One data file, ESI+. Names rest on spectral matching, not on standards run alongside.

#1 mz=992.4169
strong (>30%): 136.0759 [C8H10NO+ tyrosine immonium] 314.1500 [C17H20N3O3+] 342.1441 [C16H18N6O3+•] 451.1977 477.2138 479.1928 505.2087 552.2458 562.2305 580.2415 608.2352 687.2781 974.4050 [C50H56N9O12+]
medium (5-30%): 788.3195
Result: [M+H]+ of Legumenin (C50H57N9O13); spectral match. C1(=O)NC2CC1Oc1ccc(cc1)CC1NC(=O)C(C(C)C)NC(=O)C(NC(=O)C(Cc3ccc(O)cc3)NC(=O)C3CCCN3C2=O)n2cc(c3ccccc32)CC(C(=O)O)NC(=O)C(C(C)O)NC1=O. RT = 5.3 min

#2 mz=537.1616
strong (>30%): 121.0651 [C8H9O+] 271.0965 [C16H15O4+]
medium (5-30%): 85.0291 [C4H5O2+] 127.0392 [C6H7O3+] 137.0235 [C7H5O3+]
weak (<5%): 84.9008 161.0595 [C10H9O2+] 214.9426 284.9499 299.0598
Result: Ion C25H29O13+, likely [M+H]+ of C25H28O13; structure open. Estimated probability 0.97. RT = 5.3 min

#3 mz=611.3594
strong (>30%): 95.0861 [C7H11+] 161.1326 [C12H17+] 173.1325 [C13H17+] 187.1481 [C14H19+] 201.1639 [C15H21+] 417.3151 [C30H41O+] 435.3265 [C30H43O2+] 593.3481 [C36H49O7+] 611.3600 [C36H51O8+ (precursor)]
medium (5-30%): 109.1016 [C8H13+] 121.1016 [C9H13+] 147.1171 [C11H15+] 159.1172 [C12H15+] 453.3345
Result: Composition C36H51O8+; not identified further. This ion alone may not settle the call. Estimated probability 0.92. RT = 5.3 min

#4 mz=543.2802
strong (>30%): 275.2008 [C18H27O2+] 349.2379 [C21H33O4+] 543.2814 [C27H43O11+ (precursor)]
medium (5-30%): 81.0704 [C6H9+] 85.0290 [C4H5O2+] 95.0858 [C7H11+] 97.0653 [C6H9O+] 119.0857 [C9H11+] 133.1010 [C10H13+] 141.0186 [C6H5O4+] 147.1169 [C11H15+] 257.1900 [C18H25O+] 293.2108 [C18H29O3+] 367.2487 [C21H35O5+]
Result: Best ion formula, uncertain: C27H43O11+. Estimated probability 0.86. RT = 5.2 min

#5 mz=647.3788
strong (>30%): 141.0185 [C6H5O4+] 161.1327 [C12H17+] 187.1485 [C14H19+] 201.1640 [C15H21+] 221.1538 [C14H21O2+] 435.3262 [C30H43O2+] 453.3369 [C30H45O3+]
medium (5-30%): 95.0862 [C7H11+] 109.1015 [C8H13+] 121.1014 [C9H13+] 147.1170 [C11H15+] 159.1171 [C12H15+] 175.1483 [C13H19+] 423.3257 [C29H43O2+]
Result: Composition C36H55O10+; not identified further. Estimated probability 0.99. RT = 5.3 min

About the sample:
Source: Melilotus officinalis
Instrument: Orbitrap Fusion
Material: leaf
Setting: botanical garden, adult live plants
Title: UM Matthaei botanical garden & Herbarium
Tags: Plant peptides
MassIVE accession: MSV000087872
